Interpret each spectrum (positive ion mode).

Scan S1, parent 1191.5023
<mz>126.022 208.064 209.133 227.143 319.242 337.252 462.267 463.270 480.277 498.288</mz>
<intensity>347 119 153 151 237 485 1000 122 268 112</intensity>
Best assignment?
No annotation. Retention 3.7 min.

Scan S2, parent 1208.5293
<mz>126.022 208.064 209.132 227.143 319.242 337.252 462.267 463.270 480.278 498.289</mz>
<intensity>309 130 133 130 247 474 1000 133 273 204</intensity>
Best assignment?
Not annotated. Retention 3.7 min.

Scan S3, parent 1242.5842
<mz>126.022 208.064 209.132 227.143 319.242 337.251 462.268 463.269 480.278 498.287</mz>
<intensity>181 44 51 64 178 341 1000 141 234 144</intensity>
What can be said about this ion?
No annotation. Retention 3.8 min.

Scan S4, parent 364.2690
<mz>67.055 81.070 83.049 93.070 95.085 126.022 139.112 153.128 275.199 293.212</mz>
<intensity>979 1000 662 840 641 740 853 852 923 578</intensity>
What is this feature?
Likely formula C18H34O6 ([M+NH4]+, ion C18H38NO6+). Class: Fatty Acyls. Retention 3.8 min.
Assigned peaks: 67.055: C5H7+; 81.070: C6H9+; 83.049: C5H7O+; 93.070: C7H9+; 95.085: C7H11+; 139.112: C9H15O+; 153.128: C10H17O+; 275.199: C18H27O2+ (loss of H11NO4); 293.212: C18H29O3+ (loss of H9NO3)

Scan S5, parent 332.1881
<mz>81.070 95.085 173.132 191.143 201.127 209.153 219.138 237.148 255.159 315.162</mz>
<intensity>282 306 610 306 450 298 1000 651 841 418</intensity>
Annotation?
Composition C16H30NO4S+; not identified further. Retention 3.8 min.
Assigned peaks: 81.070: C6H9+; 95.085: C7H11+; 173.132: C13H17+ (loss of C3H13NO4S); 191.143: C13H19O+ (loss of C3H11NO3S); 201.127: C14H17O+ (loss of C2H13NO3S); 209.153: C13H21O2+ (loss of C3H9NO2S); 219.138: C14H19O2+ (loss of C2H11NO2S); 237.148: C14H21O3+ (loss of C2H9NOS); 255.159: C14H23O4+ (loss of C2H7NS); 315.162: C16H27O4S+ (loss of NH3)

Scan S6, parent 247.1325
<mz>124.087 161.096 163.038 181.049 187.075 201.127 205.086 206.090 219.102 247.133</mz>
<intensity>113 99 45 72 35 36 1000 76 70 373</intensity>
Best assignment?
Composition C15H19O3+; not identified further. Retention 3.9 min.
Assigned peaks: 161.096: C11H13O+ (loss of C4H6O2); 163.038: C9H7O3+ (loss of C6H12); 205.086: C12H13O3+ (loss of C3H6); 219.102: C13H15O3+ (loss of C2H4); 247.133: C15H19O3+ precursor

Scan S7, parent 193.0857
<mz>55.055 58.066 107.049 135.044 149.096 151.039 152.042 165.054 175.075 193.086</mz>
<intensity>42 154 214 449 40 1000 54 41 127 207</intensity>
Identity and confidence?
Composition C11H13O3+; not identified further. Retention 3.9 min.
Assigned peaks: 55.055: C4H7+ (loss of C7H6O3); 107.049: C7H7O+ (loss of C4H6O2); 135.044: C8H7O2+ (loss of C3H6O); 149.096: C10H13O+ (loss of CO2); 151.039: C8H7O3+ (loss of C3H6); 165.054: C9H9O3+ (loss of C2H4); 175.075: C11H11O2+ (loss of H2O); 193.086: C11H13O3+ precursor

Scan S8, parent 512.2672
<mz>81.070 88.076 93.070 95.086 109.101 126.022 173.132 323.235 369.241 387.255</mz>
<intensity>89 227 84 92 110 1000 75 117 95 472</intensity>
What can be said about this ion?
Likely formula C26H41NO7S ([M+H]+, ion C26H42NO7S+). Retention 4.0 min.
Assigned peaks: 81.070: C6H9+; 88.076: C4H10NO+; 93.070: C7H9+; 95.086: C7H11+; 109.101: C8H13+; 126.022: C2H8NO3S+; 173.132: C13H17+; 369.241: C24H33O3+ (loss of C2H9NO4S); 387.255: C21H39O4S+ (loss of C5H3NO3)

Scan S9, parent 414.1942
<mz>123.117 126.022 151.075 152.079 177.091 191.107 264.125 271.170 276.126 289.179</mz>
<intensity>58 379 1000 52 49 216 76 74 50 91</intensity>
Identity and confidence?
Likely formula C20H31NO6S ([M+H]+, ion C20H32NO6S+). Class: Benzopyrans. Retention 4.0 min.
Possible structures for C20H31NO6S [M+H]+ (probability): Cc1c(O)cc2c(c1C)OC(C)(CCCC(C)C(=O)NCCS(=O)(=O)O)CC2 (in silico) 23%; other 77%
Assigned peaks: 123.117: C9H15+; 126.022: C2H8NO3S+; 151.075: C9H11O2+; 177.091: C11H13O2+; 191.107: C12H15O2+; 264.125: C11H22NO4S+ (loss of C9H10O2); 276.126: C12H22NO4S+ (loss of C8H10O2); 289.179: C18H25O3+ (loss of C2H7NO3S)

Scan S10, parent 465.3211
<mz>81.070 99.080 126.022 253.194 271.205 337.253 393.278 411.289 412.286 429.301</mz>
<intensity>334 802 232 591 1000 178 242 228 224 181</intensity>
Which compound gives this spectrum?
Formula only (level 4): ion C27H45O6+; adduct uncertain. Retention 4.0 min.
Assigned peaks: 81.070: C6H9+; 99.080: C6H11O+; 253.194: C19H25+; 271.205: C19H27O+ (loss of C8H18O5); 337.253: C24H33O+ (loss of C3H12O5); 393.278: C27H37O2+ (loss of H8O4); 411.289: C27H39O3+ (loss of 3 H2O); 429.301: C27H41O4+ (loss of 2 H2O)

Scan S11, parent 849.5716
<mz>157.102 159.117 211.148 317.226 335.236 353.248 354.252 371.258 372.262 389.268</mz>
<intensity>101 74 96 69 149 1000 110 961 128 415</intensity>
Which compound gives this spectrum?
Composition C48H81O12+; not identified further. Retention 4.0 min.
Possible structures for C24H40O6 [2M+H]+ (probability): CC(CCC(=O)O)C1CCC2C3C(O)C(O)C4CC(O)CCC4(C)C3CC(O)C12C 30%; 1beta-Hydroxycholic acid, CC(CCC(=O)O)C1CCC2C3C(O)CC4CC(O)CC(O)C4(C)C3CC(O)C12C 7%; 2b-Hydroxycholate, CC(CCC(=O)O)C1CCC2C3C(O)CC4CC(O)C(O)CC4(C)C3CC(O)C12C 6%; CC(CCC(=O)O)C1CCC2C3C(O)CC4(O)CC(O)CCC4(C)C3CC(O)C12C 4%; other 53%
Assigned peaks: 157.102: C12H13+; 159.117: C12H15+; 211.148: C16H19+; 317.226: C24H29+; 335.236: C24H31O+; 353.248: C24H33O2+; 371.258: C24H35O3+; 389.268: C24H37O4+

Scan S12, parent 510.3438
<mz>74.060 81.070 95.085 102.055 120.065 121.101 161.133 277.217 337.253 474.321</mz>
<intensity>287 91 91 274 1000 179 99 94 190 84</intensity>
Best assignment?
Likely formula C28H47NO7 ([M+H]+, ion C28H48NO7+). Class: Steroids and steroid derivatives. Retention 4.0 min.
Possible structures for C28H47NO7 [M+H]+ (probability): Thr-bMCA, CC(O)C(NC(=O)CCC(C)C1CCC2C3C(O)C(O)C4CC(O)CCC4(C)C3CCC12C)C(=O)O (in silico) 8%; Thr-CA, CC(O)C(NC(=O)CCC(C)C1CCC2C3C(O)CC4CC(O)CCC4(C)C3CC(O)C12C)C(=O)O 5%; other 87%
Assigned peaks: 74.060: C3H8NO+; 81.070: C6H9+; 95.085: C7H11+; 102.055: C4H8NO2+; 120.065: C4H10NO3+; 121.101: C9H13+; 161.133: C12H17+; 277.217: C18H29O2+; 474.321: C28H44NO5+ (loss of 2 H2O)

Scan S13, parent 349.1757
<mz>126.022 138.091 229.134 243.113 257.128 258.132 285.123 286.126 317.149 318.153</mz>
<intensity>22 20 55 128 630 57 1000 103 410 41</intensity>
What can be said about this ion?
Likely formula C18H24N2O5 ([M+H]+, ion C18H25N2O5+). Retention 4.1 min.
Assigned peaks: 229.134: C14H17N2O+ (loss of C4H8O4); 243.113: C14H15N2O2+ (loss of C4H10O3); 257.128: C15H17N2O2+ (loss of C3H8O3); 285.123: C16H17N2O3+ (loss of C2H8O2); 317.149: C17H21N2O4+ (loss of CH4O)

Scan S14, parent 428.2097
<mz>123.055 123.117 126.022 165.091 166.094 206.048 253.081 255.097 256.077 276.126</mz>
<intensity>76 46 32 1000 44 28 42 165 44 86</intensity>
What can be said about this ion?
Composition C21H34NO6S+; not identified further. Retention 4.1 min.
Assigned peaks: 123.117: C9H15+; 165.091: C10H13O2+; 276.126: C12H22NO4S+ (loss of C9H12O2)

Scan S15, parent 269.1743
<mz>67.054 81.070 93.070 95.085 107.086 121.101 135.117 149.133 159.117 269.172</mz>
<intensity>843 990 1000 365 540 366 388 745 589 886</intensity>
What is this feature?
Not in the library, but it fragments like MG 18:3 offset by -84.0939 = -C6H12. That gives C15H24O4 ([M+H]+). The link is tentative. Retention 4.1 min.
Assigned peaks: 67.054: C5H7+; 81.070: C6H9+ (loss of C9H16O4); 93.070: C7H9+ (loss of C8H16O4); 95.085: C7H11+ (loss of C8H14O4); 107.086: C8H11+ (loss of C7H14O4); 121.101: C9H13+ (loss of C6H12O4); 135.117: C10H15+ (loss of C5H10O4); 149.133: C11H17+ (loss of C4H8O4); 159.117: C12H15+ (loss of C3H10O4); 269.172: C15H25O4+ precursor

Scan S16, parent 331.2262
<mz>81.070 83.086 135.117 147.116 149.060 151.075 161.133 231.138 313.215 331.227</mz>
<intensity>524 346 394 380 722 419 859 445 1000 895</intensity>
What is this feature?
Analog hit: Androsterone | CC12CCC3C(CCC4CC(O)CCC43C)C1CCC2=O | [M+H-H2O]+ | delta +58.0055 | +C2H2O2. Ion formula C21H31O3+. The scaffold is a hypothesis. Retention 4.2 min.
Assigned peaks: 81.070: C6H9+; 83.086: C6H11+; 135.117: C10H15+ (loss of C11H16O3); 147.116: C11H15+ (loss of C10H16O3); 149.060: C9H9O2+ (loss of C12H22O); 151.075: C9H11O2+ (loss of C12H20O); 161.133: C12H17+ (loss of C9H14O3); 231.138: C15H19O2+ (loss of C6H12O); 313.215: C21H29O2+ (loss of H2O); 331.227: C21H31O3+ precursor

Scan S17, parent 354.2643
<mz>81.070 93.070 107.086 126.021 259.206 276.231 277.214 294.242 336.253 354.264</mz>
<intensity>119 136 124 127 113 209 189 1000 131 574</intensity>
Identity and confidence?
Composition C20H36NO4+; not identified further. Retention 4.2 min.
Assigned peaks: 81.070: C6H9+; 93.070: C7H9+; 107.086: C8H11+; 259.206: C18H27O+ (loss of C2H9NO3); 276.231: C18H30NO+ (loss of C2H6O3); 294.242: C18H32NO2+ (loss of C2H4O2); 336.253: C20H34NO3+ (loss of H2O); 354.264: C20H36NO4+ precursor

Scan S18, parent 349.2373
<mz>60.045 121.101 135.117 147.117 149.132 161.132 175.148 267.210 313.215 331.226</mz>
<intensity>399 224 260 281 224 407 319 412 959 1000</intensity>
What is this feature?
Composition C21H33O4+; not identified further. Retention 4.2 min.
Assigned peaks: 121.101: C9H13+; 135.117: C10H15+; 147.117: C11H15+; 149.132: C11H17+; 161.132: C12H17+ (loss of C9H16O4); 175.148: C13H19+ (loss of C8H14O4); 267.210: C20H27+ (loss of CH6O4); 313.215: C21H29O2+ (loss of 2 H2O); 331.226: C21H31O3+ (loss of H2O)

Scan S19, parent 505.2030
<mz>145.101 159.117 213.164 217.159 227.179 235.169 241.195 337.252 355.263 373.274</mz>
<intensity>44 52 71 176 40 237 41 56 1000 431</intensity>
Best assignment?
Unknown. Retention 4.3 min.

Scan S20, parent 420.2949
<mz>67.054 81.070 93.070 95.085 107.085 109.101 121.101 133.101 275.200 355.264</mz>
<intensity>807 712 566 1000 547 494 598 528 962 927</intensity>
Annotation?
Likely formula C21H38O7 ([M+NH4]+, ion C21H42NO7+). Retention 4.3 min.
Assigned peaks: 67.054: C5H7+; 81.070: C6H9+; 93.070: C7H9+; 95.085: C7H11+; 107.085: C8H11+; 109.101: C8H13+; 121.101: C9H13+; 133.101: C10H13+; 275.200: C18H27O2+ (loss of C3H15NO5)

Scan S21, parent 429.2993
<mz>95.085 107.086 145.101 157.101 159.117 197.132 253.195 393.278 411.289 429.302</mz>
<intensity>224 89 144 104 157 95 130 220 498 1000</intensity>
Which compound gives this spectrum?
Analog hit: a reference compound | CC(CCCC(C)C1CCC2C3C(O)CC4CC(O)C(O)CC4(C)C3CC(O)C12C)C(=O)O | [M+H-2H2O]+ | delta -2.0157 | -H2. That gives C27H41O4+. The scaffold is a hypothesis. Retention 4.4 min.
Assigned peaks: 95.085: C7H11+; 107.086: C8H11+; 145.101: C11H13+; 157.101: C12H13+; 159.117: C12H15+; 197.132: C15H17+; 253.195: C19H25+ (loss of C8H16O4); 393.278: C27H37O2+ (loss of 2 H2O); 411.289: C27H39O3+ (loss of H2O); 429.302: C27H41O4+ precursor

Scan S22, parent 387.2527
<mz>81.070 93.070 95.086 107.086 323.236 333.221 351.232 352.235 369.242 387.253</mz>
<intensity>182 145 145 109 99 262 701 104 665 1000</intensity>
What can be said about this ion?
Composition C24H35O4+; not identified further. Class: Steroids and steroid derivatives. Retention 4.4 min.
Assigned peaks: 81.070: C6H9+; 93.070: C7H9+; 95.086: C7H11+; 107.086: C8H11+; 323.236: C23H31O+ (loss of CH2O2 + H2O); 333.221: C24H29O+ (loss of 3 H2O); 351.232: C24H31O2+ (loss of 2 H2O); 369.242: C24H33O3+ (loss of H2O); 387.253: C24H35O4+ precursor

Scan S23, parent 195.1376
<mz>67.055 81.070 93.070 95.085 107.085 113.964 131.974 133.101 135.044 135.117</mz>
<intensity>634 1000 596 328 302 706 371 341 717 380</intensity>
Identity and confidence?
Composition C12H19O2+; not identified further. Retention 4.4 min.
Assigned peaks: 67.055: C5H7+ (loss of C7H12O2); 81.070: C6H9+ (loss of C6H10O2); 93.070: C7H9+ (loss of C5H10O2); 95.085: C7H11+ (loss of C5H8O2); 107.085: C8H11+ (loss of C4H8O2); 133.101: C10H13+ (loss of C2H6O2); 135.117: C10H15+ (loss of C2H4O2)

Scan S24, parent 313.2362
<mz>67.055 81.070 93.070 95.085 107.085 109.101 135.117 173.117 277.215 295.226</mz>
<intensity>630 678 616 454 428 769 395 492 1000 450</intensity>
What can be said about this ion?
Level 3: related to FA 18:2;O, with +O (+15.9949 Da). So [M+H]+ of C18H32O4. Reads as an extra oxygen (hydroxylated or oxidized form). The link is tentative. Retention 4.4 min.
Assigned peaks: 67.055: C5H7+; 81.070: C6H9+; 93.070: C7H9+; 95.085: C7H11+; 107.085: C8H11+; 109.101: C8H13+; 135.117: C10H15+ (loss of C8H18O4); 277.215: C18H29O2+ (loss of 2 H2O); 295.226: C18H31O3+ (loss of H2O)

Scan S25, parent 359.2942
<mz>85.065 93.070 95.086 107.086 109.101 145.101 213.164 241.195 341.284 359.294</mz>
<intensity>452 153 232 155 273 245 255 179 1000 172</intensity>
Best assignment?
Composition C24H39O2+; not identified further. Class: Steroids and steroid derivatives. Retention 4.4 min.
Assigned peaks: 85.065: C5H9O+; 93.070: C7H9+; 95.086: C7H11+; 107.086: C8H11+; 109.101: C8H13+; 145.101: C11H13+; 213.164: C16H21+ (loss of C8H18O2); 241.195: C18H25+ (loss of C6H14O2); 341.284: C24H37O+ (loss of H2O); 359.294: C24H39O2+ precursor

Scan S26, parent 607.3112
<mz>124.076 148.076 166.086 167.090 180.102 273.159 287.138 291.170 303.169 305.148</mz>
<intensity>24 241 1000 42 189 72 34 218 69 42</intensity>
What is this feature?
Composition C33H43N4O7+; not identified further. Class: Tetrapyrroles and derivatives. Retention 4.5 min.
Assigned peaks: 148.076: C9H10NO+; 166.086: C9H12NO2+; 180.102: C10H14NO2+; 273.159: C16H21N2O2+; 291.170: C16H23N2O3+; 303.169: C17H23N2O3+

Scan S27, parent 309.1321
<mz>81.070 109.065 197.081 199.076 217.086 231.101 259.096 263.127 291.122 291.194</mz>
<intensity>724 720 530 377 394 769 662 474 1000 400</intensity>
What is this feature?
Composition C16H21O6+; not identified further. Retention 4.5 min.
Assigned peaks: 81.070: C6H9+; 109.065: C7H9O+; 197.081: C10H13O4+ (loss of C6H8O2); 199.076: C13H11O2+ (loss of C3H10O4); 217.086: C13H13O3+ (loss of C3H8O3); 231.101: C14H15O3+ (loss of C2H6O3); 259.096: C15H15O4+ (loss of CH6O2); 263.127: C15H19O4+ (loss of CH2O2); 291.122: C16H19O5+ (loss of H2O)

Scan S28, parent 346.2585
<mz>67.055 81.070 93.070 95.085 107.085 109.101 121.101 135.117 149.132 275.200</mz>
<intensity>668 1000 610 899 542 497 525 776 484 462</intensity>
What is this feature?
Likely formula C18H32O5 ([M+NH4]+, ion C18H36NO5+). Retention 4.5 min.
Assigned peaks: 67.055: C5H7+; 81.070: C6H9+; 93.070: C7H9+; 95.085: C7H11+; 107.085: C8H11+; 109.101: C8H13+; 121.101: C9H13+; 135.117: C10H15+; 149.132: C11H17+ (loss of C7H19NO5); 275.200: C18H27O2+ (loss of H9NO3)

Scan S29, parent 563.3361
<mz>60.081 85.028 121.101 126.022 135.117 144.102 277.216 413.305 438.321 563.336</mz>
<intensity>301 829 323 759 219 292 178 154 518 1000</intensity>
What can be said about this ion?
Likely formula C27H50N2O8S ([M+H]+, ion C27H51N2O8S+). Retention 4.6 min.
Possible structures for C27H50N2O8S [M+H]+ (probability): C[N+](C)(C)CC(CC(=O)[O-])OC(=O)CCCCCCCC=CCCCCCCCC(=O)NCCS(=O)(=O)O (in silico) 19%; other 81%
Assigned peaks: 60.081: C3H10N+; 85.028: C4H5O2+; 121.101: C9H13+; 126.022: C2H8NO3S+; 135.117: C10H15+; 144.102: C7H14NO2+; 277.216: C18H29O2+; 438.321: C25H44NO5+ (loss of C2H7NO3S); 563.336: C27H51N2O8S+ precursor

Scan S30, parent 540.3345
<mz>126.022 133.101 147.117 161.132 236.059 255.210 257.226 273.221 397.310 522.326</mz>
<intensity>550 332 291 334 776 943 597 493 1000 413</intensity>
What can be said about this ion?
Composition C29H50NO6S+; not identified further. Class: Steroids and steroid derivatives. Retention 4.6 min.
Assigned peaks: 126.022: C2H8NO3S+; 133.101: C10H13+; 147.117: C11H15+; 161.132: C12H17+; 236.059: C8H14NO5S+; 255.210: C19H27+; 257.226: C19H29+; 273.221: C19H29O+; 397.310: C27H41O2+ (loss of C2H9NO4S); 522.326: C29H48NO5S+ (loss of H2O)

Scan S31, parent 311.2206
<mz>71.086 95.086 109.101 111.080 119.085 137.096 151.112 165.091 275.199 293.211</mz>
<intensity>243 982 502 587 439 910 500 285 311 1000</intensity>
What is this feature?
Composition C18H31O4+; not identified further. Retention 4.8 min.
Assigned peaks: 71.086: C5H11+; 95.086: C7H11+; 109.101: C8H13+; 111.080: C7H11O+; 119.085: C9H11+ (loss of C9H20O4); 137.096: C9H13O+ (loss of C9H18O3); 151.112: C10H15O+ (loss of C8H16O3); 165.091: C10H13O2+ (loss of C8H18O2); 275.199: C18H27O2+ (loss of 2 H2O); 293.211: C18H29O3+ (loss of H2O)

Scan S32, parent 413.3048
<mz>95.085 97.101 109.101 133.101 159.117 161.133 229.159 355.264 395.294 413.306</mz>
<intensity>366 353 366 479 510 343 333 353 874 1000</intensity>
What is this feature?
Composition C27H41O3+; not identified further. Retention 4.8 min.
Assigned peaks: 95.085: C7H11+; 97.101: C7H13+; 109.101: C8H13+; 133.101: C10H13+; 159.117: C12H15+; 161.133: C12H17+; 229.159: C16H21O+ (loss of C11H20O2); 355.264: C24H35O2+ (loss of C3H6O); 395.294: C27H39O2+ (loss of H2O); 413.306: C27H41O3+ precursor

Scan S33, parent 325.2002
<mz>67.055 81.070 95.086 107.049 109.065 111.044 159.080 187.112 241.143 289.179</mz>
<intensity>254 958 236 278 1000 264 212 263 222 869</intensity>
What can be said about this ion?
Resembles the [M+H-H2O]+ spectrum of FA 18:2;O3 (m/z 311.2217); the precursor differs by +O -H2. Ion formula C18H29O5+. The formula is firmer than the structure. Retention 4.9 min.
Assigned peaks: 67.055: C5H7+; 81.070: C6H9+; 95.086: C7H11+; 107.049: C7H7O+; 109.065: C7H9O+; 111.044: C6H7O2+; 159.080: C11H11O+ (loss of C7H18O4); 289.179: C18H25O3+ (loss of 2 H2O)

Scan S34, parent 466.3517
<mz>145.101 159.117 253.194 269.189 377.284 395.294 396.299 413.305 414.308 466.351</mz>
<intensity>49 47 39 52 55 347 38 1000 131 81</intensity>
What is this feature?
Level 3: related to the [M+NH4]+ ion of trihydroxycholestanoic acid, CC(CCCC(C)C1CCC2C3C(O)CC4CC(O)CCC4(C)C3CC(O)C12C)C(=O)O, with -H2 (-2.0157 Da). That gives C27H44O5 ([M+NH4]+). The link is tentative. Retention 4.9 min.
Assigned peaks: 145.101: C11H13+; 159.117: C12H15+; 253.194: C19H25+; 377.284: C27H37O+ (loss of H11NO4); 395.294: C27H39O2+ (loss of H9NO3); 413.305: C27H41O3+ (loss of 2 H2O + NH3); 466.351: C27H48NO5+ precursor

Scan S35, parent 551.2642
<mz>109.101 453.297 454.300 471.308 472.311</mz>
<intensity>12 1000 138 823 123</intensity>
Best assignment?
Likely formula C27H44O8S ([M+Na]+, ion C27H44NaO8S+). Class: Steroids and steroid derivatives. Retention 5.0 min.
Assigned peaks: 453.297: C27H42NaO4+ (loss of H2O4S); 471.308: C27H44NaO5+ (loss of SO3)

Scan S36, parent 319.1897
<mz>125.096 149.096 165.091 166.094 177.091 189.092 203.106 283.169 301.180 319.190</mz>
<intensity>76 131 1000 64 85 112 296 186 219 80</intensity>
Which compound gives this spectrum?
Composition C19H27O4+; not identified further. Retention 5.0 min.
Assigned peaks: 125.096: C8H13O+ (loss of C11H14O3); 149.096: C10H13O+ (loss of C9H14O3); 165.091: C10H13O2+ (loss of C9H14O2); 177.091: C11H13O2+ (loss of C8H14O2); 189.092: C12H13O2+ (loss of C7H14O2); 203.106: C13H15O2+ (loss of C6H12O2); 283.169: C19H23O2+ (loss of 2 H2O); 301.180: C19H25O3+ (loss of H2O); 319.190: C19H27O4+ precursor

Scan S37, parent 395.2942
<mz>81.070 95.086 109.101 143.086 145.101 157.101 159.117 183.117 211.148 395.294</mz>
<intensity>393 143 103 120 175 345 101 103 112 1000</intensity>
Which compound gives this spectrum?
Composition C27H39O2+; not identified further. Class: Steroids and steroid derivatives. May be an in-source fragment of S34. Retention 5.0 min.
Assigned peaks: 81.070: C6H9+; 95.086: C7H11+; 109.101: C8H13+; 143.086: C11H11+; 145.101: C11H13+; 157.101: C12H13+; 159.117: C12H15+; 183.117: C14H15+; 211.148: C16H19+ (loss of C11H20O2); 395.294: C27H39O2+ precursor

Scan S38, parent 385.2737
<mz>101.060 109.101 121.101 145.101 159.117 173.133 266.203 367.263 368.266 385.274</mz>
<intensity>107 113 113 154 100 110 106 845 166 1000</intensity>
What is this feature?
Level 3: related to the [M+H-H2O]+ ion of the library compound, CC(C=CC(=O)O)C1CCC2C3C(O)CC4CC(O)CCC4(C)C3CCC12C, with +C (+12.0000 Da). Ion formula C25H37O3+. The scaffold is a hypothesis. Retention 5.0 min.
Assigned peaks: 109.101: C8H13+; 121.101: C9H13+; 145.101: C11H13+; 159.117: C12H15+; 173.133: C13H17+; 266.203: C20H26+•; 367.263: C25H35O2+ (loss of H2O); 385.274: C25H37O3+ precursor

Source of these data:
Organism or sample type: Mus musculus
MS platform: Q Exactive
Preparation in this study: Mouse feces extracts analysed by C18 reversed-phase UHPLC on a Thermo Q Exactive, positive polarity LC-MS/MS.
Material: feces
Medium: high-fat diet
Study: SEED - Fpr1
Keywords: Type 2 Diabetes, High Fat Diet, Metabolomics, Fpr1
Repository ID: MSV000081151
